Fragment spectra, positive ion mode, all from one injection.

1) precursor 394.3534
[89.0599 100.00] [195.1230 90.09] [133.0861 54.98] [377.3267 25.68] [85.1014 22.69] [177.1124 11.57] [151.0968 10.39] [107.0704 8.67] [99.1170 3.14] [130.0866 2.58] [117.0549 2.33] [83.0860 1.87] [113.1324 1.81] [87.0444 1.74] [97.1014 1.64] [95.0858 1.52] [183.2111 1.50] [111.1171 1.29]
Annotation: Likely formula C21H44O5 ([M+NH4]+, ion C21H48NO5+). Confidence 0.96. Eluted at 11.0 min.
Peak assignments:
  377.3267 C21H45O5+ (NH3 lost)
  195.1230 C8H19O5+ (C13H29N lost)
  151.0968 C6H15O4+
  107.0704 C4H11O3+
  85.1014 C6H13+
Ranked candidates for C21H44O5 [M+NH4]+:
  2-[2-[2-(2-tridecoxyethoxy)ethoxy]ethoxy]ethanol, CCCCCCCCCCCCCOCCOCCOCCOCCO 0.13
  2-[2-[2-(2-tridecan-7-yloxyethoxy)ethoxy]ethoxy]ethanol, CCCCCCC(CCCCCC)OCCOCCOCCOCCO 0.06
  CCCCCCCCCCCC(C)OCCOCCOCCOCCO (in silico) 0.04
  none of these 0.77

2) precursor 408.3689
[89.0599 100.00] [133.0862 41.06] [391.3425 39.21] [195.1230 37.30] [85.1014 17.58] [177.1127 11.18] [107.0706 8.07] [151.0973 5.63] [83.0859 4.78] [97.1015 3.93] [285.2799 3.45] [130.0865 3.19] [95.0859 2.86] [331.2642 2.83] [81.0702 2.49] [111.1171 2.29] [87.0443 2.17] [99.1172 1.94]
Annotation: Likely formula C22H46O5 ([M+NH4]+, ion C22H50NO5+). Likely class: Organooxygen compounds. Confidence 0.97. Eluted at 11.4 min.
Peak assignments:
  391.3425 C22H47O5+ (NH3 lost)
  195.1230 C8H19O5+
  151.0973 C6H15O4+
  107.0706 C4H11O3+
  85.1014 C6H13+
  83.0859 C6H11+
Ranked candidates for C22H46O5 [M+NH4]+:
  2-[2-[2-(2-tetradecoxyethoxy)ethoxy]ethoxy]ethanol, CCCCCCCCCCCCCCOCCOCCOCCOCCO 0.56
  none of these 0.44

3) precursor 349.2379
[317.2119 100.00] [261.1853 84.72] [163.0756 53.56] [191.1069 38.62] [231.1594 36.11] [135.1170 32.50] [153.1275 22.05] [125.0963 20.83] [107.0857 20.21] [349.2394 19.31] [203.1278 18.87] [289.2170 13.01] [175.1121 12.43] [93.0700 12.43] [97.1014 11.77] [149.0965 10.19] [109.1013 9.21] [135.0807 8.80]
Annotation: Likely formula C21H32O4 ([M+H]+, ion C21H33O4+). Confidence 0.90. Eluted at 11.2 min.
Peak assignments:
  349.2394 C21H33O4+ precursor
  317.2119 C20H29O3+ (CH4O lost)
  289.2170 C19H29O2+ (C2H4O2 lost)
  261.1853 C17H25O2+ (C4H8O2 lost)
  231.1594 C12H23O4+ (C9H10 lost)
  203.1278 C10H19O4+ (C11H14 lost)
  191.1069 C12H15O2+ (C9H18O2 lost)
  175.1121 C12H15O+ (C9H18O3 lost)
  163.0756 C10H11O2+ (C11H22O2 lost)
  153.1275 C10H17O+ (C11H16O3 lost)
  149.0965 C10H13O+
  135.1170 C10H15+
  135.0807 C9H11O+
  125.0963 C8H13O+
  109.1013 C8H13+
  107.0857 C8H11+
  97.1014 C7H13+
  93.0700 C7H9+

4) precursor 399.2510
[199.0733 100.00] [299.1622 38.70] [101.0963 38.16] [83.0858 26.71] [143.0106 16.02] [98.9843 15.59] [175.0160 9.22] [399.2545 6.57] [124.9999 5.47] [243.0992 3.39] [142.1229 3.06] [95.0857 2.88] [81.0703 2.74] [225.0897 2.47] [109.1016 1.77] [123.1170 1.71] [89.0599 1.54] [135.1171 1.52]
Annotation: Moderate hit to Tri(butoxyethyl)phosphate, CCCCOCCOP(=O)(OCCOCCCC)OCCOCCCC; C18H39O7P as [M+H]+. The formula is firmer than the structure. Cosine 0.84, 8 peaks. Eluted at 11.6 min.
Peak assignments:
  399.2545 C18H40O7P+ precursor
  299.1622 C12H28O6P+ (C6H12O lost)
  243.0992 C8H20O6P+ (C10H20O lost)
  225.0897 C8H18O5P+ (C10H22O2 lost)
  199.0733 C6H16O5P+
  143.0106 C2H8O5P+
  124.9999 C2H6O4P+
  101.0963 C6H13O+
  98.9843 H4O4P+
  83.0858 C6H11+

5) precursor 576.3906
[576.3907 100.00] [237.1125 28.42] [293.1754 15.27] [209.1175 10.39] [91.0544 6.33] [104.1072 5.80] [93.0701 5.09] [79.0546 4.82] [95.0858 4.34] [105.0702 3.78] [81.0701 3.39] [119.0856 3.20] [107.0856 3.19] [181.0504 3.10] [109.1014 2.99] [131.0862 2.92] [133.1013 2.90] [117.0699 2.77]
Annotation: Ion formula probably C33H54NO7+. Confidence 0.72. Eluted at 11.1 min.
Peak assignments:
  576.3907 C33H54NO7+ precursor
  293.1754 C17H25O4+
  237.1125 C13H17O4+
  209.1175 C12H17O3+
  181.0504 C9H9O4+
  133.1013 C10H13+
  131.0862 C10H11+
  119.0856 C9H11+
  117.0699 C9H9+
  109.1014 C8H13+
  107.0856 C8H11+
  105.0702 C8H9+
  95.0858 C7H11+
  93.0701 C7H9+
  91.0544 C7H7+
  81.0701 C6H9+
  79.0546 C6H7+

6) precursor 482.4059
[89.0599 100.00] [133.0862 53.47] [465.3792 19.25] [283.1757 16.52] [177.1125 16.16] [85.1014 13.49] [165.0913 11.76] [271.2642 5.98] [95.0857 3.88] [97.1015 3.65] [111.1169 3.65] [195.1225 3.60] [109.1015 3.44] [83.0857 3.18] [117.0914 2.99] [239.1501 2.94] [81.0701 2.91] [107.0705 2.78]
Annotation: Likely formula C25H52O7 ([M+NH4]+, ion C25H56NO7+). Confidence 0.97. Eluted at 11.1 min.
Peak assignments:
  465.3792 C25H53O7+ (NH3 lost)
  283.1757 C12H27O7+ (C13H29N lost)
  165.0913 C10H13O2+
  85.1014 C6H13+
Ranked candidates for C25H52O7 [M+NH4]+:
  CCCCCCCCCCCCCOCCOCCOCCOCCOCCOCCO 0.30
  CC(C)CCCCCCCCCCOCCOCCOCCOCCOCCOCCO 0.09
  none of these 0.61

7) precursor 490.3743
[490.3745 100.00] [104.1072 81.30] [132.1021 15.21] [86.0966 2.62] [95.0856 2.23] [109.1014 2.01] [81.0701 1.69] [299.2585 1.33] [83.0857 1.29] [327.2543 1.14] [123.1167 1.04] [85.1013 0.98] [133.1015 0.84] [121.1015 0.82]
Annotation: Composition C26H52NO7+; not identified further. Confidence 0.99. Eluted at 11.1 min.
Peak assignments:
  490.3745 C26H52NO7+ precursor
  132.1021 C6H14NO2+
  104.1072 C5H14NO+

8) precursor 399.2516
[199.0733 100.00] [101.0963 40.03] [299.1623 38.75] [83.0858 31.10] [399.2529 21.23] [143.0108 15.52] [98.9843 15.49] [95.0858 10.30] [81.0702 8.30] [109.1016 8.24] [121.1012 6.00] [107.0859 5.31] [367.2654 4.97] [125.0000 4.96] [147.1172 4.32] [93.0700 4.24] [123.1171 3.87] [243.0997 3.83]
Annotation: Formula C18H39O7P, ion [M+H]+. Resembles Tri(butoxyethyl)phosphate (CCCCOCCOP(=O)(OCCOCCCC)OCCOCCCC) but not peak for peak; possibly an isomer. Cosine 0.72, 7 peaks. Eluted at 11.1 min.
Peak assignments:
  399.2529 C18H40O7P+ precursor
  299.1623 C12H28O6P+ (C6H12O lost)
  243.0997 C8H20O6P+ (C10H20O lost)
  199.0733 C6H16O5P+
  143.0108 C2H8O5P+
  125.0000 C2H6O4P+
  101.0963 C6H13O+
  98.9843 H4O4P+
  83.0858 C6H11+

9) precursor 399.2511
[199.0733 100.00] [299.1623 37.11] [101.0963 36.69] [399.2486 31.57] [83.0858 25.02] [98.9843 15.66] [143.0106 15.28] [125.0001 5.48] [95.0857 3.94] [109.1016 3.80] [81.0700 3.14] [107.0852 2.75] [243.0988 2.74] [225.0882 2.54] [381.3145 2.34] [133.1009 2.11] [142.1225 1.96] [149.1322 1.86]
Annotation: [M+H]+ of C18H39O7P. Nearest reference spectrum Tri(butoxyethyl)phosphate, CCCCOCCOP(=O)(OCCOCCCC)OCCOCCCC; the fit is partial, so an isomer is as likely. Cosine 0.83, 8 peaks. Eluted at 11.5 min.
Peak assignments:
  399.2486 C18H40O7P+ precursor
  299.1623 C12H28O6P+ (C6H12O lost)
  243.0988 C8H20O6P+ (C10H20O lost)
  225.0882 C8H18O5P+ (C10H22O2 lost)
  199.0733 C6H16O5P+
  143.0106 C2H8O5P+
  125.0001 C2H6O4P+
  101.0963 C6H13O+
  98.9843 H4O4P+
  83.0858 C6H11+

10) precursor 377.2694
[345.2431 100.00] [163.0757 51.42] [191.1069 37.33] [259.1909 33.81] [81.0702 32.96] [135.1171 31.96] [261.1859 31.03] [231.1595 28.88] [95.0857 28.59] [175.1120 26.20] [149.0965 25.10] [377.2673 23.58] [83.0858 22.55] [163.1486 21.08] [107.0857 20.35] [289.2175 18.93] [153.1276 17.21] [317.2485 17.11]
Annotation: Composition C23H37O4+; not identified further. Confidence 0.99. Eluted at 11.3 min.
Peak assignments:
  377.2673 C23H37O4+ precursor
  345.2431 C22H33O3+ (CH4O lost)
  317.2485 C21H33O2+ (C2H4O2 lost)
  289.2175 C19H29O2+ (C4H8O2 lost)
  261.1859 C17H25O2+ (C6H12O2 lost)
  259.1909 C14H27O4+ (C9H10 lost)
  231.1595 C12H23O4+ (C11H14 lost)
  191.1069 C12H15O2+ (C11H22O2 lost)
  175.1120 C12H15O+
  163.1486 C12H19+
  163.0757 C10H11O2+
  153.1276 C10H17O+
  149.0965 C10H13O+
  135.1171 C10H15+
  107.0857 C8H11+
  95.0857 C7H11+
  83.0858 C6H11+
  81.0702 C6H9+

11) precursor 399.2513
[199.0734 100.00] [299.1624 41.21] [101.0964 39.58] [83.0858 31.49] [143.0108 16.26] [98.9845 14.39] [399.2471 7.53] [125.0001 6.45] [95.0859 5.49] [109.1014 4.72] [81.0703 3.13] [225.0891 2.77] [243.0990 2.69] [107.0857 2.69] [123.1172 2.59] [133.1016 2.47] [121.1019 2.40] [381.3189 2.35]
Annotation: [M+H]+ of C18H39O7P. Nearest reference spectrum Tri(butoxyethyl)phosphate, CCCCOCCOP(=O)(OCCOCCCC)OCCOCCCC; the fit is partial, so an isomer is as likely. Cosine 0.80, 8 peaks. Eluted at 11.4 min.
Peak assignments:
  399.2471 C18H40O7P+ precursor
  299.1624 C12H28O6P+ (C6H12O lost)
  243.0990 C8H20O6P+ (C10H20O lost)
  225.0891 C8H18O5P+ (C10H22O2 lost)
  199.0734 C6H16O5P+
  143.0108 C2H8O5P+
  125.0001 C2H6O4P+
  101.0964 C6H13O+
  98.9845 H4O4P+
  83.0858 C6H11+

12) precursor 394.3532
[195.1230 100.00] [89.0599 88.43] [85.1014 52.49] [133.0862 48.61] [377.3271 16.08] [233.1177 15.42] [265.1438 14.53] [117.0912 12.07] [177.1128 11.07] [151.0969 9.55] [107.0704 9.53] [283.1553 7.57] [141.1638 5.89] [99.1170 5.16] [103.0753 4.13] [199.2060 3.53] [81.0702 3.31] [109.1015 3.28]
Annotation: Likely formula C21H44O5 ([M+NH4]+, ion C21H48NO5+). Confidence 0.92. Eluted at 11.1 min.
Peak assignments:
  377.3271 C21H45O5+ (NH3 lost)
  195.1230 C8H19O5+ (C13H29N lost)
  151.0969 C6H15O4+
  141.1638 C10H21+
  117.0912 C6H13O2+
  107.0704 C4H11O3+
  103.0753 C5H11O2+
  99.1170 C7H15+
  85.1014 C6H13+
Ranked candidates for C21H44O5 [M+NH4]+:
  2-[2-[2-(2-tridecoxyethoxy)ethoxy]ethoxy]ethanol, CCCCCCCCCCCCCOCCOCCOCCOCCO 0.13
  2-[2-[2-(2-tridecan-7-yloxyethoxy)ethoxy]ethoxy]ethanol, CCCCCCC(CCCCCC)OCCOCCOCCOCCO 0.06
  CCCCCCCCCCCC(C)OCCOCCOCCOCCO (in silico) 0.04
  none of these 0.77

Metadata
Source given for the study: environmental samples
Mass spectrometer: Q Exactive
Study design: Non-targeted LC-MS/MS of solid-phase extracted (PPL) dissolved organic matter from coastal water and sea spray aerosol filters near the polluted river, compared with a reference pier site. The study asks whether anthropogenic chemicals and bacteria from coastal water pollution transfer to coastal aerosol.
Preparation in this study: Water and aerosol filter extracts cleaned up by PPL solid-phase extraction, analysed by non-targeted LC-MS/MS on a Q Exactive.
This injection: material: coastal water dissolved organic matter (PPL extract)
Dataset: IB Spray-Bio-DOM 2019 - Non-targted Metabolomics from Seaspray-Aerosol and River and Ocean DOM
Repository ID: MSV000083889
